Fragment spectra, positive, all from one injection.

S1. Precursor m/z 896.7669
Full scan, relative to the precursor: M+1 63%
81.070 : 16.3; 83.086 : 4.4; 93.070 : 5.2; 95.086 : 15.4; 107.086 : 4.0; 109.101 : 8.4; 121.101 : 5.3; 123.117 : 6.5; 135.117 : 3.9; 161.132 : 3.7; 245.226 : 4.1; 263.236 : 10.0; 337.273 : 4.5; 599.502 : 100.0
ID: Main product ions: 599.502 C39H67O4+, 95.086 C7H11+, 81.070 C6H9+. Level 3: TG 54:6 | C57H98O6 | [M+NH4]+. Sum composition; the individual chains are not resolved. It comes off at 15.9 min. Energy setting: 25.

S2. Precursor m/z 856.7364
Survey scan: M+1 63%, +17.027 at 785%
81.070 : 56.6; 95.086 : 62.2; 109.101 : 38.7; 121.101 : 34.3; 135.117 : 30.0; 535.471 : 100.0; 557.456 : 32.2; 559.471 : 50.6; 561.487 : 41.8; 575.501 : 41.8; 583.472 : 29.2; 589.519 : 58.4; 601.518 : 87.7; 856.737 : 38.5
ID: Main product ions: 601.518 C39H69O4+, 589.519 C38H69O4+, 559.471 C36H63O4+, 535.471 C34H63O4+, 95.086 C7H11+, 81.070 C6H9+. Level 3: TG 51:5 | C54H94O6 | [M+NH4]+. It comes off at 15.9 min. Energy setting: 25.

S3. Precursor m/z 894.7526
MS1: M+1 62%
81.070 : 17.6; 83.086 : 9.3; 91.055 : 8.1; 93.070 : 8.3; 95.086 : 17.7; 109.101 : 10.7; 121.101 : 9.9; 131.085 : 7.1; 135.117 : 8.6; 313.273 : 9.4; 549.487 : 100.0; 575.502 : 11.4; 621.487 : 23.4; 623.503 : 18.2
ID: Fragment formulas: 623.503 C41H67O4+, 621.487 C41H65O4+, 575.502 C37H67O4+, 549.487 C35H65O4+, 95.086 C7H11+, 81.070 C6H9+. Lipid: TG 54:7 (C57H96O6, [M+NH4]+). It comes off at 15.9 min. Energy setting: 25.

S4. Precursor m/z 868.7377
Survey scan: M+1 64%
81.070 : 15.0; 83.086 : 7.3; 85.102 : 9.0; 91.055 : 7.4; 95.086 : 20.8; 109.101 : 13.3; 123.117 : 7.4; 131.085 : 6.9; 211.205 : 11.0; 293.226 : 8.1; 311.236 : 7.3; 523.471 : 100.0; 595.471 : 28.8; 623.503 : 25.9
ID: Main product ions: 623.503 C41H67O4+, 595.471 C39H63O4+, 523.471 C33H63O4+, 95.086 C7H11+. triacylglycerol; TG 52:6; C55H94O6; [M+NH4]+. Sum composition; the individual chains are not resolved. It comes off at 15.9 min. Energy setting: 25.

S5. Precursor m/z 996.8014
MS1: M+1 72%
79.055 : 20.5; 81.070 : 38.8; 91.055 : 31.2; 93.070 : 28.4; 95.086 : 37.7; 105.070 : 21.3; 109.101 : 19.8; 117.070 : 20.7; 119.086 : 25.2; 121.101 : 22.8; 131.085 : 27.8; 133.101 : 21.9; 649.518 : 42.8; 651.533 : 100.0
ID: Assigned ions: 651.533 C43H71O4+, 649.518 C43H69O4+. Lipid: TG 62:12 (C65H102O6, [M+NH4]+). Only the total of carbons and double bonds is known. It comes off at 15.9 min. Energy setting: 25.

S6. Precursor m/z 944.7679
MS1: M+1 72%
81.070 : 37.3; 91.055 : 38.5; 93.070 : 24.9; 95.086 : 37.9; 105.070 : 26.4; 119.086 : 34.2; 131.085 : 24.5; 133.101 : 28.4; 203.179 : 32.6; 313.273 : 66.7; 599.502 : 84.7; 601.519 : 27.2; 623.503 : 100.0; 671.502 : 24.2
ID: Main product ions: 623.503 C41H67O4+, 599.502 C39H67O4+, 313.273 C19H37O3+, 91.055 C7H7+. Level 3: TG 58:10 | C61H98O6 | [M+NH4]+. Only the total of carbons and double bonds is known. It comes off at 15.9 min. Energy setting: 25.

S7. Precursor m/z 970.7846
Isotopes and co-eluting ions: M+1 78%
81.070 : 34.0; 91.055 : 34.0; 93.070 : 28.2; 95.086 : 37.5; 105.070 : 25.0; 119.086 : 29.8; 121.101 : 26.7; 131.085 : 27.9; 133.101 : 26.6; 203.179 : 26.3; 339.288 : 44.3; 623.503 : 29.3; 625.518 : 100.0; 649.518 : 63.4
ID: Fragment formulas: 649.518 C43H69O4+, 625.518 C41H69O4+, 339.288 C21H39O3+, 95.086 C7H11+, 91.055 C7H7+, 81.070 C6H9+. [M+NH4]+ of TG 60:11, C63H100O6 (rule-based lipid annotation). It comes off at 15.9 min. Energy setting: 25.

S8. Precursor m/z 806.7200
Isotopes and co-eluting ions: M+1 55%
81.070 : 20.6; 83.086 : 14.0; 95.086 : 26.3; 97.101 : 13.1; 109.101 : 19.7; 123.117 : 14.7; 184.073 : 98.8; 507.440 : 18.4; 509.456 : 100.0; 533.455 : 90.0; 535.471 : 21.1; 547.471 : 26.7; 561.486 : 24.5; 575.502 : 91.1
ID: Fragment formulas: 575.502 C37H67O4+, 533.455 C34H61O4+, 509.456 C32H61O4+. Lipid: TG 47:2 (C50H92O6, [M+NH4]+). It comes off at 15.9 min. Energy setting: 25.

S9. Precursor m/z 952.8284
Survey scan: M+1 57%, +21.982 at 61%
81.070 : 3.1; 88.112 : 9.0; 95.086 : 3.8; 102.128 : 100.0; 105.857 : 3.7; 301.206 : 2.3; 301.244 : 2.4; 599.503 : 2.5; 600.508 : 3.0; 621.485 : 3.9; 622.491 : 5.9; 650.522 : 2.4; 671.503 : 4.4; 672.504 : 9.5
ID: Ion formula C61H110NO6+; adduct and structure open. (p = 0.91). It comes off at 15.9 min. Energy setting: 25.

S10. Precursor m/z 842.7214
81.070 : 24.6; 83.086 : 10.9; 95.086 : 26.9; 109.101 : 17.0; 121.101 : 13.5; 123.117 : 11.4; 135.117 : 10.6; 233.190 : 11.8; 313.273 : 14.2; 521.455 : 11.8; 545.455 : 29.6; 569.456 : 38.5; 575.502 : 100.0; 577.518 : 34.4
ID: Assigned ions: 577.518 C37H69O4+, 575.502 C37H67O4+, 569.456 C37H61O4+. Level 3: TG 50:5 | C53H92O6 | [M+NH4]+. Sum composition; the individual chains are not resolved. It comes off at 15.9 min. Energy setting: 25.

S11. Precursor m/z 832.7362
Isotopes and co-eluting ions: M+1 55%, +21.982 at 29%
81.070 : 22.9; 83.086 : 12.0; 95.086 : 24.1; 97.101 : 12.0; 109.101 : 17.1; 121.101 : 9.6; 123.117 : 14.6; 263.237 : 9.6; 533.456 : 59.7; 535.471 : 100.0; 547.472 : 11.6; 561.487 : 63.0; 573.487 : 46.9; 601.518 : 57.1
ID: Main product ions: 601.518 C39H69O4+, 561.487 C36H65O4+, 535.471 C34H63O4+, 533.456 C34H61O4+. triacylglycerol; TG 49:3; C52H94O6; [M+NH4]+. It comes off at 15.9 min. Energy setting: 25.

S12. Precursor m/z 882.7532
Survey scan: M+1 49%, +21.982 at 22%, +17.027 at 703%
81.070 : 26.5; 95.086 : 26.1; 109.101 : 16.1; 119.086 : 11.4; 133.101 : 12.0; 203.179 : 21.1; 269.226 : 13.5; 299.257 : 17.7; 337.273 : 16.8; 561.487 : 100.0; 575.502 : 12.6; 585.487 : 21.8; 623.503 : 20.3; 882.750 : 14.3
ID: Fragment formulas: 561.487 C36H65O4+, 95.086 C7H11+, 81.070 C6H9+. [M+NH4]+ of TG 53:6, C56H96O6 (rule-based lipid annotation). It comes off at 15.9 min. Energy setting: 25.

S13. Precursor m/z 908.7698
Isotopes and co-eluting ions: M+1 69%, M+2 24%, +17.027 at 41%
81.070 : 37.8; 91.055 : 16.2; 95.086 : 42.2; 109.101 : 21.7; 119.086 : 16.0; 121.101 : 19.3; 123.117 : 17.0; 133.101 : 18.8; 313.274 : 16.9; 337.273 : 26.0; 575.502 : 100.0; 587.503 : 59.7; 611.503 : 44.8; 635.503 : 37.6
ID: Fragments: 611.503 C40H67O4+, 587.503 C38H67O4+, 575.502 C37H67O4+. Level 3: TG 55:7 | C58H98O6 | [M+NH4]+. It comes off at 15.9 min. Energy setting: 25.

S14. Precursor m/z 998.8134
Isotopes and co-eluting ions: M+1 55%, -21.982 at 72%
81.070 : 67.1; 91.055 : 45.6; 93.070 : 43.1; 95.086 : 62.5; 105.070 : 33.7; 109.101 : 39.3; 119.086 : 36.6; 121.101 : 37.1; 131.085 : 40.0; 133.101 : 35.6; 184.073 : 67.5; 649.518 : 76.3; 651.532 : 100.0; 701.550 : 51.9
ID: Fragments: 701.550 C47H73O4+, 649.518 C43H69O4+, 95.086 C7H11+, 81.070 C6H9+. Level 4: C65H108NO6+. It comes off at 15.9 min. Energy setting: 25.

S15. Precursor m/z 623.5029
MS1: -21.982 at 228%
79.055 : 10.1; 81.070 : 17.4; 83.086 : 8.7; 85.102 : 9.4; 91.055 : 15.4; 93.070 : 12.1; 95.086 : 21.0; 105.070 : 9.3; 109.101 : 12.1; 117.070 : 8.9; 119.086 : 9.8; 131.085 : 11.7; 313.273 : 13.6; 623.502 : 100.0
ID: Peaks explained: 95.086 C7H11+, 91.055 C7H7+, 81.070 C6H9+. Ion C41H67O4+, likely [M+H-H2O]+ of C41H68O5; structure open. Likely class: Glycerolipids. (p = 0.94). It comes off at 15.9 min. Energy setting: 25.

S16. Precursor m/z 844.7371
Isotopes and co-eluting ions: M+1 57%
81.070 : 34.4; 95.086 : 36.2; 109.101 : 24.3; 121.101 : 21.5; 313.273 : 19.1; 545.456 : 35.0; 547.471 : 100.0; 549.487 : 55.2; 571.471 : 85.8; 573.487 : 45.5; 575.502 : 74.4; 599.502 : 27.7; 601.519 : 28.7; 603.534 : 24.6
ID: Main product ions: 575.502 C37H67O4+, 573.487 C37H65O4+, 571.471 C37H63O4+, 549.487 C35H65O4+, 547.471 C35H63O4+, 95.086 C7H11+. Lipid: TG 50:4 (C53H94O6, [M+NH4]+). It comes off at 16.0 min. Energy setting: 25.

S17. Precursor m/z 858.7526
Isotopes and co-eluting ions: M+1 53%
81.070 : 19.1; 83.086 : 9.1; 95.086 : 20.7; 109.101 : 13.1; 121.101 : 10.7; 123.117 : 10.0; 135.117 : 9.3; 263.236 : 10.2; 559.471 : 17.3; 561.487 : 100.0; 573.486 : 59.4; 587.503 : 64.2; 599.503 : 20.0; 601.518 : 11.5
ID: Fragments: 599.503 C39H67O4+, 587.503 C38H67O4+, 573.486 C37H65O4+, 561.487 C36H65O4+, 95.086 C7H11+, 81.070 C6H9+. triacylglycerol; TG 51:4; C54H96O6; [M+NH4]+. It comes off at 16.0 min. Energy setting: 25.

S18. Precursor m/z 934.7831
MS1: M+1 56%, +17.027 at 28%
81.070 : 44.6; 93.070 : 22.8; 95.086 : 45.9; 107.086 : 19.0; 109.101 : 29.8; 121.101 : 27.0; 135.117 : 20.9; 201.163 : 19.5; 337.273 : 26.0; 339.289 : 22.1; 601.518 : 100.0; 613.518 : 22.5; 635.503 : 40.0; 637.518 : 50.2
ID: Assigned ions: 637.518 C42H69O4+, 601.518 C39H69O4+, 95.086 C7H11+, 81.070 C6H9+. Lipid: TG 57:8 (C60H100O6, [M+NH4]+). It comes off at 16.0 min. Energy setting: 25.

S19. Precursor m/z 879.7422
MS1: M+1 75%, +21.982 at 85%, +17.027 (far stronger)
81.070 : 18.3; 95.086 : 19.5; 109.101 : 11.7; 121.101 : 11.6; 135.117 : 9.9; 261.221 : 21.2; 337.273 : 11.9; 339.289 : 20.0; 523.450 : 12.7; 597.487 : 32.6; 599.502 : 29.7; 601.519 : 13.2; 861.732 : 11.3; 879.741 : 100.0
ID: Fragments: 599.502 C39H67O4+, 597.487 C39H65O4+, 261.221 C18H29O+. Ion C57H99O6+, likely [M+H]+ of C57H98O6; structure open. (p = 0.97). It comes off at 16.0 min. Energy setting: 25.

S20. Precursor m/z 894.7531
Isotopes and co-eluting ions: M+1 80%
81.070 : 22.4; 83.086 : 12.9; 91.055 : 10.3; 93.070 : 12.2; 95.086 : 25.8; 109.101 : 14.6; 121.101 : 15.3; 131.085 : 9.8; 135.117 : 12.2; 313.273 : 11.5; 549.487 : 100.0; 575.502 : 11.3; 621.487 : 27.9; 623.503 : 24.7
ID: Level 3: TG 54:7 | C57H96O6 | [M+NH4]+. It comes off at 16.0 min. Energy setting: 25.

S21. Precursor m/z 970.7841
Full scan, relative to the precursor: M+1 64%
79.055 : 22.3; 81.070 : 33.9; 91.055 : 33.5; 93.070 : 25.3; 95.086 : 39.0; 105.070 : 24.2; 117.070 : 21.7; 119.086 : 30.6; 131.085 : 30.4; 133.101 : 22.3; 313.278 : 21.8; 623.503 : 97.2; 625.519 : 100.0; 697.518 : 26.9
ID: Ion formula C63H104NO6+; adduct and structure open. (p = 1.00). It comes off at 16.0 min. Energy setting: 25.

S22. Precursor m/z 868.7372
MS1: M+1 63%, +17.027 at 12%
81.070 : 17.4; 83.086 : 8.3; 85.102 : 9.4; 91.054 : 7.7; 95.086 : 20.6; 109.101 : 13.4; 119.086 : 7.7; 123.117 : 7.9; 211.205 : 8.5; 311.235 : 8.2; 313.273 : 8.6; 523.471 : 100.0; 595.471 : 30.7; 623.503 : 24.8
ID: Main product ions: 623.503 C41H67O4+, 595.471 C39H63O4+, 523.471 C33H63O4+. Level 3: TG 52:6 | C55H94O6 | [M+NH4]+. It comes off at 16.0 min. Energy setting: 25.

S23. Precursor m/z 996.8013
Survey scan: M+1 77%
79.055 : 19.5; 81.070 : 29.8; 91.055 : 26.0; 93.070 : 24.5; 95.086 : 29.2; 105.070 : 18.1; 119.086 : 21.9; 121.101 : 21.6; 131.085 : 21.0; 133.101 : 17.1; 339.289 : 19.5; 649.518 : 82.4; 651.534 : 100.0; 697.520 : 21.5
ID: Assigned ions: 651.534 C43H71O4+, 649.518 C43H69O4+, 81.070 C6H9+. triacylglycerol; TG 62:12; C65H102O6; [M+NH4]+. Only the total of carbons and double bonds is known. It comes off at 16.0 min. Energy setting: 25.

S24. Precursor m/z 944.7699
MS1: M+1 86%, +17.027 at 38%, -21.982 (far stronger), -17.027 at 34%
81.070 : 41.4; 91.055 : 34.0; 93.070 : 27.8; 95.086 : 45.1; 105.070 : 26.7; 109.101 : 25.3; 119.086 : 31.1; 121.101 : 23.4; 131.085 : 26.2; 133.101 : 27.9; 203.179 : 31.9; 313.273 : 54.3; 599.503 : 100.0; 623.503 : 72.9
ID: Ion C61H102NO6+, likely [M+NH4]+ of C61H98O6; structure open. (p = 0.98). It comes off at 16.0 min. Energy setting: 25.

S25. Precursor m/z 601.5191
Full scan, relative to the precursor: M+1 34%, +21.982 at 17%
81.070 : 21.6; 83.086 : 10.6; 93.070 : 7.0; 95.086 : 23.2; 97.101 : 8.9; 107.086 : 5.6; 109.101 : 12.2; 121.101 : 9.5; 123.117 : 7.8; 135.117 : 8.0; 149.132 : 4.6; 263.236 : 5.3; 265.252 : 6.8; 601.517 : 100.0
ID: Peaks explained: 95.086 C7H11+, 81.070 C6H9+. Ion C39H69O4+, likely [M+H-H2O]+ of C39H70O5; structure open. (p = 0.95). It comes off at 16.0 min. Energy setting: 25.

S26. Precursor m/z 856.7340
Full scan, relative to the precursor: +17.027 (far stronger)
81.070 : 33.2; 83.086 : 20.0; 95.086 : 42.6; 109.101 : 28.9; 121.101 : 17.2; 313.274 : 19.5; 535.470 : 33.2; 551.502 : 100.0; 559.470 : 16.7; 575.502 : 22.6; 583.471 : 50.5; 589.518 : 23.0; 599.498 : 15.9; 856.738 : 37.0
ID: Fragments: 583.471 C38H63O4+, 95.086 C7H11+. [M+NH4]+ of TG 51:5, C54H94O6 (rule-based lipid annotation). It comes off at 16.0 min. Energy setting: 25.

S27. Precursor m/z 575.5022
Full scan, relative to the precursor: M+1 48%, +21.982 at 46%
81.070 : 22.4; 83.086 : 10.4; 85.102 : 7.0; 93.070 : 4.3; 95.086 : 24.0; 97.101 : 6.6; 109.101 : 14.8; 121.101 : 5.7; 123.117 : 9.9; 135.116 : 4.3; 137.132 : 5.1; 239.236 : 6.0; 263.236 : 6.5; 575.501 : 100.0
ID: Fragment formulas: 123.117 C9H15+, 109.101 C8H13+, 95.086 C7H11+, 85.102 C6H13+, 83.086 C6H11+, 81.070 C6H9+. Ion formula C37H67O4+; adduct and structure open. Likely class: Glycerolipids. (p = 1.00). It comes off at 16.0 min. Energy setting: 25.

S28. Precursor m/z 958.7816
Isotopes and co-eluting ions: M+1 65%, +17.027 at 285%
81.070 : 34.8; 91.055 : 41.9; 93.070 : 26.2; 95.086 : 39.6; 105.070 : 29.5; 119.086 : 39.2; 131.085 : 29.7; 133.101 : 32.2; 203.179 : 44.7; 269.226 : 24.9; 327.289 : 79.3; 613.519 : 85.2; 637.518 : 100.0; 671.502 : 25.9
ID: Fragments: 637.518 C42H69O4+, 613.519 C40H69O4+, 327.289 C20H39O3+. Ion formula C62H104NO6+; adduct and structure open. (p = 0.98). It comes off at 16.1 min. Energy setting: 25.

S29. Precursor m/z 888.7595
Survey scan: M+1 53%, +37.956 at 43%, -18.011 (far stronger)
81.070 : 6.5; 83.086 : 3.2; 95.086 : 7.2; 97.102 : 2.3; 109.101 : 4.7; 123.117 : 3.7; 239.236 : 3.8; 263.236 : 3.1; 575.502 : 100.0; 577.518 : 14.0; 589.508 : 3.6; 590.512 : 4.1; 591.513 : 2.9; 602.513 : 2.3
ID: Tentative composition C55H102NO7+. It comes off at 16.1 min. Energy setting: 25.

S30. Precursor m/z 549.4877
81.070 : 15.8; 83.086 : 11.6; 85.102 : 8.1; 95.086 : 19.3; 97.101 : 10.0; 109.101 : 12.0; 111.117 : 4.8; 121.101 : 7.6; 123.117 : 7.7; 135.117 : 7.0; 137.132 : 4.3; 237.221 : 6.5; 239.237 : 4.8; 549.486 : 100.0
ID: Peaks explained: 109.101 C8H13+, 97.101 C7H13+, 95.086 C7H11+, 85.102 C6H13+, 83.086 C6H11+, 81.070 C6H9+. Ion C35H65O4+, likely [M+H-H2O]+ of C35H66O5; structure open. (p = 0.92). It comes off at 16.1 min. Energy setting: 25.

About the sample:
Mass spectrometer: Thermo Q Exactive Plus Orbitrap
This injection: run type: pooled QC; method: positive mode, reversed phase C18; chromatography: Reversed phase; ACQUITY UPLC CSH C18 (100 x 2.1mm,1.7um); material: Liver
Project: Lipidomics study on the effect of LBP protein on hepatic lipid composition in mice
